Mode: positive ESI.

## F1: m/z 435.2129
[387.864,191] / [382.373,192] / [381.092,218] / [331.965,198] / [322.147,435] / [321.143,10000] [C12H27NaO6P+] / [317.145,206] / [223.771,206] / [221.055,2236] [C6H15NaO5P+] / [203.044,451] [C6H13NaO4P+] / [190.152,227] / [170.005,200] / [146.982,4634] [C2H5NaO4P+] / [115.075,4812] [C6H11O2+] / [98.984,245] / [86.899,191] / [80.948,749] / [64.978,265]
Best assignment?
Likely formula C18H37O8P ([M+Na]+, ion C18H37NaO8P+). Retention 372 s.
Chance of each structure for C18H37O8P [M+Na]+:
- bis(2-butoxyethyl) 2-(4-oxobutoxy)ethyl phosphate, CCCCOCCOP(=O)(OCCOCCCC)OCCOCCCC=O (0.11)
- CCCCOCCOP(=O)(OCCOCCCC)OCCOC(=O)CCC (in silico) (0.08)
- CCCCOCCOP(=O)(OCCOCCCC)OCCOC(=O)C(C)C (in silico) (0.03)
- not listed (0.78)

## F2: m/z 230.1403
[230.140,10000] [C12H16N5+ precursor] / [200.818,117] / [189.113,748] [C10H13N4+ (C2H3N lost)] / [160.135,125] / [149.082,192] [C7H9N4+ (C5H7N lost)] / [149.071,162] / [148.087,1606] [C8H10N3+ (C4H6N2 lost)] / [124.087,945] [C6H10N3+] / [107.060,154] [C6H7N2+] / [74.038,105] / [68.922,108] / [58.066,105] [C3H8N+] / [57.055,114] / [54.905,86] / [53.980,94] / [52.997,100]
Identity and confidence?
Ion formula C12H16N5+; adduct and structure open. Likely class: Diazines. Retention 547 s.

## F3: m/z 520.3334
[505.458,125] / [503.306,174] [C22H47O12+ (NH3 lost)] / [475.729,130] / [457.465,135] / [442.761,139] / [406.185,161] / [361.091,123] / [350.998,144] / [336.867,148] / [324.278,126] / [220.784,126] / [177.112,1038] [C8H17O4+ (*CCOCCOCCOCCO)] / [144.095,122] / [133.086,4829] [C6H13O3+ (*CCOCCOCCO)] / [131.070,160] [C6H11O3+] / [107.070,127] / [89.060,10000] [C4H9O2+ (*CCOCCO)] / [87.044,768] [C4H7O2+]
Annotation?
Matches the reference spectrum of undecaethylene glycol. Formula C22H46O12, ion [M+NH4]+, structure OCCOCCOCCOCCOCCOCCOCCOCCOCCOCCOCCO. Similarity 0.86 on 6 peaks. Retention 173 s.

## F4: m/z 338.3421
[338.342,10000] [C22H44NO+ precursor] / [321.315,3030] [C22H41O+ (NH3 lost)] / [303.304,1215] [C22H39+ (H2O + NH3 lost)] / [149.133,1360] [C11H17+] / [135.117,2937] [C10H15+] / [121.101,2316] [C9H13+] / [111.080,1339] [C7H11O+] / [109.101,1178] [C8H13+] / [100.076,2238] [C5H10NO+] / [97.101,3640] [C7H13+] / [95.085,4373] [C7H11+] / [85.101,2422] [C6H13+] / [83.086,5718] [C6H11+] / [81.070,2537] [C6H9+] / [71.086,2489] [C5H11+] / [69.070,5508] [C5H9+] / [57.070,3835] [C4H9+] / [55.055,1100] [C4H7+]
Best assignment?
[M+H]+ of C22H43NO. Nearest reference: FA 22:1 amide; the fit is partial. Retention 459 s.

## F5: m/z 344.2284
[327.201,1793] [C14H31O8+ (NH3 lost)] / [284.867,227] / [282.152,231] / [257.000,218] / [177.112,1058] [C8H17O4+ (*CCOCCOCCOCCO)] / [177.052,226] / [140.148,215] / [135.038,227] / [133.086,5845] [C6H13O3+ (*CCOCCOCCO)] / [100.889,230] / [89.060,10000] [C4H9O2+ (*CCOCCO)] / [87.044,260] / [70.938,194]
What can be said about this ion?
C14H30O8, seen as [M+NH4]+; assigned to heptaethylene glycol, OCCOCCOCCOCCOCCOCCOCCO. Retention 134 s.
Chance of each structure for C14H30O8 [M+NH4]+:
- heptaethylene glycol, OCCOCCOCCOCCOCCOCCOCCO (0.95)
- not listed (0.05)

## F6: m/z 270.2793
[270.279,10000] [C17H36NO+ precursor] / [263.165,138] / [246.015,133] / [236.895,137] / [208.137,135] / [159.158,202] / [158.154,3557] [C9H20NO+] / [147.131,122] / [143.909,123] / [130.882,136] / [130.159,150] [C8H20N+] / [83.964,128] / [82.945,278] / [80.948,169] / [74.068,120] / [71.086,2529] [C5H11+] / [67.054,177] [C5H7+] / [57.070,2979] [C4H9+]
Which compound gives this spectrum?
Likely formula C17H35NO ([M+H]+, ion C17H36NO+). Retention 470 s.
Chance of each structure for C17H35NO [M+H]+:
- N,N-bis(2-ethylhexyl)formamide, CCCCC(CC)CN(C=O)CC(CC)CCCC (0.28)
- N,N-dioctylformamide, CCCCCCCCN(C=O)CCCCCCCC (0.06)
- N-octylnonanamide, CCCCCCCCNC(=O)CCCCCCCC (0.04)
- not listed (0.62)

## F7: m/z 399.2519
[324.800,1444] / [299.162,4703] [C12H28O6P+ (*OP(=O)(OCCOCCCC)OCCOCCCC)] / [269.824,1097] / [235.066,1119] / [234.960,1342] / [210.144,1557] / [199.073,10000] [C6H16O5P+] / [171.882,1052] / [152.870,1024] / [143.010,2252] [C2H8O5P+] / [115.867,996] / [101.096,1800] [C6H13O+ (*CCOCCCC)] / [83.086,5573] [C6H11+] / [80.948,1686] / [71.086,1084] [C5H11+] / [64.978,1114] / [57.070,8498] [C4H9+ (*CCCC)] / [55.055,2389] [C4H7+]
Best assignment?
C18H39O7P, seen as [M+H]+; assigned to Tri(butoxyethyl)phosphate, CCCCOCCOP(=O)(OCCOCCCC)OCCOCCCC. Retention 424 s.
Chance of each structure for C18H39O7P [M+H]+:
- Tri(butoxyethyl)phosphate, CCCCOCCOP(=O)(OCCOCCCC)OCCOCCCC (0.91)
- not listed (0.09)

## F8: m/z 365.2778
[365.277,10000] [C19H38N2NaO3+ precursor] / [347.284,120] / [320.146,164] / [319.143,225] / [310.198,122] / [308.275,632] / [307.271,6338] [C17H36N2NaO+ (C2H2O2 lost)] / [301.131,154] / [263.217,504] / [262.214,4548] [C15H29NNaO+] / [241.236,179] / [240.232,4153] [C15H30NO+] / [224.939,129] / [154.175,137] / [142.057,128] / [127.056,176] / [126.053,5884] [C4H9NNaO2+] / [116.844,121]
Which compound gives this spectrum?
Lauramidopropyl betaine, CCCCCCCCCCCC(=O)NCCC[N+](C)(C)CC(=O)[O-] or a close isomer (C19H38N2O3, [M+Na]+). Retention 295 s.
Chance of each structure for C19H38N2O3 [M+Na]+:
- Lauramidopropyl betaine, CCCCCCCCCCCC(=O)NCCC[N+](C)(C)CC(=O)[O-] (0.93)
- not listed (0.07)

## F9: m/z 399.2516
[321.977,299] / [299.161,2639] [C12H28O6P+ (*OP(=O)(OCCOCCCC)OCCOCCCC)] / [275.146,294] / [274.874,293] / [266.321,281] / [199.073,10000] [C6H16O5P+] / [193.815,282] / [143.010,1393] [C2H8O5P+] / [134.921,298] / [125.000,443] [C2H6O4P+] / [101.096,4209] [C6H13O+ (*CCOCCCC)] / [98.984,2252] [H4O4P+] / [83.086,3867] [C6H11+] / [81.908,304] / [80.948,379] / [59.050,590] [C3H7O+] / [57.070,8901] [C4H9+ (*CCCC)] / [55.055,3118] [C4H7+]
Best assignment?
C18H39O7P, seen as [M+H]+; assigned to Tri(butoxyethyl)phosphate, CCCCOCCOP(=O)(OCCOCCCC)OCCOCCCC. Likely class: Organic phosphoric acids and derivatives. Retention 391 s.
Chance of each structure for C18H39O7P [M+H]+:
- Tri(butoxyethyl)phosphate, CCCCOCCOP(=O)(OCCOCCCC)OCCOCCCC (0.96)
- not listed (0.04)

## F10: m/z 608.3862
[553.160,214] / [539.878,236] / [471.743,243] / [418.350,222] / [414.405,235] / [410.116,216] / [403.936,206] / [369.007,234] / [263.324,237] / [196.204,210] / [186.170,197] / [177.112,1189] [C8H17O4+ (*CCOCCOCCOCCO)] / [176.192,206] / [133.086,6060] [C6H13O3+ (*CCOCCOCCO)] / [131.983,207] / [120.115,196] / [89.060,10000] [C4H9O2+ (*CCOCCO)] / [87.044,1619] [C4H7O2+]
Annotation?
C26H54O14, seen as [M+NH4]+; assigned to HO-PEG13-OH, OCCOCCOCCOCCOCCOCCOCCOCCOCCOCCOCCOCCOCCO. Retention 184 s.
Chance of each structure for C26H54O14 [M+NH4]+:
- HO-PEG13-OH, OCCOCCOCCOCCOCCOCCOCCOCCOCCOCCOCCOCCOCCO (0.95)
- not listed (0.05)

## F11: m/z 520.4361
[512.714,242] / [410.181,239] / [391.003,272] / [284.331,276] / [233.117,1073] [C14H17O3+] / [195.065,392] / [186.986,275] / [177.055,10000] [C10H9O3+] / [149.060,1340] [C9H9O2+] / [135.044,232] / [134.133,239] / [130.052,229] / [87.959,222] / [87.001,282] / [78.063,298] / [71.086,594] [C5H11+] / [68.995,250] / [57.070,1359] [C4H9+]
Best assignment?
Likely formula C32H54O4 ([M+NH4]+, ion C32H58NO4+). Retention 602 s.

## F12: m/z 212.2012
[212.201,10000] [C13H26NO+ precursor] / [197.110,430] / [195.131,1210] / [171.193,463] / [170.190,7417] [C11H24N+ (C2H2O lost)] / [153.164,1153] [C11H21+ (C2H5NO lost)] / [153.091,446] / [145.043,1716] / [129.048,972] / [111.117,929] [C8H15+] / [97.101,4934] [C7H13+] / [91.054,410] [C7H7+] / [83.086,5034] [C6H11+] / [71.086,583] [C5H11+] / [69.070,2228] [C5H9+] / [60.045,3120] [C2H6NO+] / [57.070,969] [C4H9+] / [55.055,1737] [C4H7+]
What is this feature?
Ion formula C13H26NO+; adduct and structure open. Retention 707 s.

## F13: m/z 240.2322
[240.232,10000] [C15H30NO+ precursor] / [199.225,325] / [198.222,5054] [C13H28N+ (C2H2O lost)] / [181.195,589] [C13H25+ (C2H5NO lost)] / [125.132,793] [C9H17+] / [111.117,2622] [C8H15+] / [100.112,218] [C6H14N+] / [97.101,2583] [C7H13+] / [85.101,805] [C6H13+] / [83.086,2991] [C6H11+] / [72.081,173] / [71.086,731] [C5H11+] / [69.070,3984] [C5H9+] / [67.055,118] / [60.045,2930] [C2H6NO+] / [58.066,171] / [57.070,893] [C4H9+] / [55.055,1313] [C4H7+]
What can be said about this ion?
Ion formula C15H30NO+; adduct and structure open. Retention 710 s.

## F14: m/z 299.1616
[299.162,2915] [C12H28O6P+ precursor] / [295.154,426] / [259.324,414] / [199.073,9438] [C6H16O5P+ (*OP(=O)(O)OCCOCCCC)] / [192.029,396] / [143.011,1918] [C2H8O5P+] / [142.074,499] / [129.077,444] / [101.096,7817] [C6H13O+ (*CCOCCCC)] / [98.984,869] [H4O4P+] / [89.085,398] / [84.960,437] / [83.086,2856] [C6H11+] / [75.056,350] / [57.070,10000] [C4H9+ (*CCCC)] / [56.058,389] / [55.055,5005] [C4H7+] / [54.915,368]
Which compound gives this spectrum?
Neutral formula C12H27O6P ([M+H]+); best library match Bis(2-butoxyethyl) hydrogen phosphate, SMILES CCCCOCCOP(=O)(O)OCCOCCCC. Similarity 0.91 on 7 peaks. May be an in-source fragment of F9. Retention 393 s.

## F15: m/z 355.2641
[355.263,10000] [C24H35O2+ precursor] / [319.242,717] [C24H31+ (2 H2O lost)] / [227.143,595] [C16H19O+] / [213.164,1407] [C16H21+] / [199.148,927] [C15H19+] / [173.132,548] [C13H17+] / [161.132,537] [C12H17+] / [159.117,1146] [C12H15+] / [147.117,598] [C11H15+] / [145.101,1123] [C11H13+] / [133.101,699] [C10H13+] / [131.086,589] [C10H11+] / [119.086,657] [C9H11+] / [107.085,1201] [C8H11+] / [105.070,570] [C8H9+] / [95.086,519] [C7H11+] / [93.070,583] [C7H9+] / [81.070,625] [C6H9+]
What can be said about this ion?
Ion formula C24H35O2+; adduct and structure open. Retention 309 s.

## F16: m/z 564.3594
[557.466,260] / [496.725,269] / [488.106,242] / [443.977,254] / [423.262,236] / [392.312,244] / [242.760,262] / [240.933,235] / [188.823,229] / [177.112,1454] [C8H17O4+] / [142.892,257] / [133.086,5786] [C6H13O3+] / [131.070,342] [C6H11O3+] / [96.024,242] / [89.060,10000] [C4H9O2+] / [87.098,240] / [87.044,1015] [C4H7O2+] / [73.065,295] [C4H9O+]
Annotation?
Level 3: C24H50O13 | [M+NH4]+ | dodecaethylene glycol or isomer | OCCOCCOCCOCCOCCOCCOCCOCCOCCOCCOCCOCCO. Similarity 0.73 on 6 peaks. Retention 179 s.

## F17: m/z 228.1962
[228.196,1360] [C13H26NO2+ precursor] / [193.159,2534] [C13H21O+ (H2O + NH3 lost)] / [175.148,5967] [C13H19+ (2 H2O + NH3 lost)] / [151.148,1107] [C11H19+ (C2H7NO2 lost)] / [147.117,1593] [C11H15+ (C2H11NO2 lost)] / [133.101,2101] [C10H13+ (C3H13NO2 lost)] / [119.086,2057] [C9H11+] / [111.080,1134] [C7H11O+] / [109.101,6255] [C8H13+] / [107.085,1080] [C8H11+] / [97.101,2832] [C7H13+] / [95.085,10000] [C7H11+] / [93.070,1150] [C7H9+] / [83.086,4644] [C6H11+] / [81.070,4373] [C6H9+] / [69.070,1863] [C5H9+] / [67.055,3394] [C5H7+] / [55.055,1598] [C4H7+]
What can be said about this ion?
Ion formula C13H26NO2+; adduct and structure open. Retention 280 s.

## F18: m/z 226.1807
[226.180,10000] [C13H24NO2+ precursor] / [181.159,916] [C12H21O+ (CH3NO lost)] / [180.175,5747] [C12H22N+ (CH2O2 lost)] / [163.148,2396] [C12H19+ (CH5NO2 lost)] / [162.007,2700] / [138.128,784] [C9H16N+ (C4H8O2 lost)] / [121.101,2399] [C9H13+] / [120.056,889] / [107.086,801] [C8H11+] / [97.101,1888] [C7H13+] / [95.086,2932] [C7H11+] / [91.054,4099] [C7H7+] / [90.977,2206] / [84.960,2499] / [83.086,2175] [C6H11+] / [81.070,3066] [C6H9+] / [69.070,939] [C5H9+] / [55.055,848] [C4H7+]
What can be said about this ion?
Ion formula C13H24NO2+; adduct and structure open. Retention 311 s.
Chance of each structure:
- 13-amino-13-oxotridecanoic acid, NC(=O)CCCCCCCCCCCC(=O)O as [M+H-H2O]+ (in silico) (0.07)
- 12-cyanododecanoic acid, N#CCCCCCCCCCCCC(=O)O as [M+H]+ (0.04)
- not listed (0.89)

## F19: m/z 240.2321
[240.232,10000] [C15H30NO+ precursor] / [198.221,2942] [C13H28N+ (C2H2O lost)] / [185.871,731] / [172.069,769] / [171.967,812] / [158.154,978] [C9H20NO+ (C6H10 lost)] / [125.153,791] / [121.101,863] [C9H13+] / [111.117,1862] [C8H15+] / [107.879,740] / [101.953,806] / [97.101,1335] [C7H13+] / [87.863,731] / [83.086,1846] [C6H11+] / [79.020,752] / [69.070,4590] [C5H9+] / [60.045,1034] [C2H6NO+] / [57.070,1750] [C4H9+]
What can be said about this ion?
Ion formula C15H30NO+; adduct and structure open. Retention 509 s.
Chance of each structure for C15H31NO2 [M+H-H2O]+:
- N-(11-hydroxy-11-methyldodecyl)acetamide, CC(=O)NCCCCCCCCCCC(C)(C)O (in silico) (0.11)
- not listed (0.89)

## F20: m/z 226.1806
[226.180,10000] [C13H24NO2+ precursor] / [208.170,1132] / [198.185,933] / [181.159,1096] [C12H21O+ (CH3NO lost)] / [180.175,8701] [C12H22N+ (CH2O2 lost)] / [173.132,1029] / [163.148,3879] [C12H19+ (CH5NO2 lost)] / [121.101,2205] [C9H13+] / [111.080,924] [C7H11O+] / [107.085,2324] [C8H11+] / [97.101,1989] [C7H13+] / [95.086,2737] [C7H11+] / [93.070,1440] [C7H9+] / [83.086,3296] [C6H11+] / [81.070,3247] [C6H9+] / [69.070,1370] [C5H9+] / [67.055,1041] [C5H7+] / [55.055,1056] [C4H7+]
What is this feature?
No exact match. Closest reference: FA 13:1;O2 ([M+H-H2O]+ 227.1642), shifted by -0.9840 (+HN -O). That gives C13H24NO2+. Probably O replaced by NH (such as acid to amide); the site is not known. The link is tentative. Retention 260 s.

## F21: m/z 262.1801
[262.180,10000] [C16H24NO2+ precursor] / [245.153,501] [C16H21O2+ (NH3 lost)] / [227.143,63] / [220.170,80] / [217.159,72] / [206.118,82] / [205.122,89] / [189.091,709] [C12H13O2+ (C4H11N lost)] / [179.107,65] / [176.193,53] / [165.091,74] / [161.096,99] / [149.060,98] / [133.065,83] / [124.087,59] / [123.044,56] / [58.066,2637] [C3H8N+] / [57.070,767] [C4H9+]
Annotation?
Ion formula C16H24NO2+; adduct and structure open. Retention 705 s.

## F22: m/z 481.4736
[462.131,462] / [427.668,438] / [405.376,445] / [335.817,399] / [333.745,458] / [299.305,833] [C18H39N2O+] / [283.282,1626] / [282.279,10000] [C18H36NO+] / [281.295,1752] [C18H37N2+] / [255.828,403] / [243.243,2078] [C14H31N2O+] / [226.217,9941] [C14H28NO+] / [225.233,1902] [C14H29N2+] / [198.185,563] [C12H24NO+] / [177.860,386] / [169.972,425] / [145.161,382] / [115.964,408]
What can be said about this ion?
Likely formula C30H60N2O2 ([M+H]+, ion C30H61N2O2+). Retention 583 s.
Chance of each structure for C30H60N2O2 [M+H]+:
- CCCCCCCCCCCCCCCC(=O)NCCNC(=O)CCCCCCCCCCC (in silico) (0.18)
- not listed (0.82)

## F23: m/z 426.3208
[374.277,326] / [373.274,2639] [C24H37O3+ (2 H2O + NH3 lost)] / [356.267,1247] / [355.263,10000] [C24H35O2+ (H9NO3 lost)] / [337.252,713] [C24H33O+ (H11NO4 lost)] / [319.242,574] / [245.153,570] / [227.180,441] [C17H23+] / [227.143,364] [C16H19O+] / [213.164,835] [C16H21+] / [209.133,388] [C16H17+] / [199.148,479] [C15H19+] / [159.117,671] [C12H15+] / [147.117,419] [C11H15+] / [145.101,502] [C11H13+] / [107.085,402] [C8H11+] / [105.070,331] [C8H9+] / [95.086,342] [C7H11+]
Best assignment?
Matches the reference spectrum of cholic acid. Formula C24H40O5, ion [M+NH4]+, structure CC(CCC(=O)O)C1CCC2C3C(O)CC4CC(O)CCC4(C)C3CC(O)C12C. Retention 297 s.

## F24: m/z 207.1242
[207.125,5439] [C10H15N4O+ precursor] / [207.120,901] / [190.098,1781] [C10H12N3O+ (NH3 lost)] / [189.091,1681] [C10H11N3O+•] / [166.097,4253] [C8H12N3O+ (C2H3N lost)] / [165.113,10000] [C8H13N4+ (C2H2O lost)] / [165.091,737] / [150.066,602] [C7H8N3O+ (C3H7N lost)] / [149.071,681] [C8H9N2O+ (C2H6N2 lost)] / [149.060,1664] / [148.087,5771] [C8H10N3+ (C2H5NO lost)] / [133.975,645] / [124.087,4658] [C6H10N3+ (C4H5NO lost)] / [123.044,2020] / [115.964,1681] / [107.060,1427] [C6H7N2+] / [83.060,2515] [C4H7N2+] / [58.066,4565] [C3H8N+]
Identity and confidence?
Ion formula C10H15N4O+; adduct and structure open. Retention 708 s.

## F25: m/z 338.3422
[338.341,10000] [C22H44NO+ precursor] / [321.315,3152] [C22H41O+ (NH3 lost)] / [303.304,2788] [C22H39+ (H2O + NH3 lost)] / [149.133,2445] [C11H17+] / [135.117,2783] [C10H15+] / [128.107,1833] [C7H14NO+] / [121.101,2776] [C9H13+] / [114.091,2603] [C6H12NO+] / [111.117,3008] [C8H15+] / [109.101,2993] [C8H13+] / [97.101,7036] [C7H13+] / [97.065,2031] [C6H9O+] / [95.085,3311] [C7H11+] / [83.086,7002] [C6H11+] / [71.086,3286] [C5H11+] / [69.070,6313] [C5H9+] / [67.055,1809] [C5H7+] / [57.070,4175] [C4H9+]
Annotation?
[M+H]+ of FA 22:1 amide, C22H43NO; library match, given at the level the spectrum supports. Retention 500 s.

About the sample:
Instrument: Q Exactive
Preparation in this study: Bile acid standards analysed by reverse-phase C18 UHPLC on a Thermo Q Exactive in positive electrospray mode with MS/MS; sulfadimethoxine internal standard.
Run type: standard
Method: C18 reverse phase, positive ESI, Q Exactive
Material: cholic acid conjugated with Phe
Project: ONR Primary Bile acids
Accession: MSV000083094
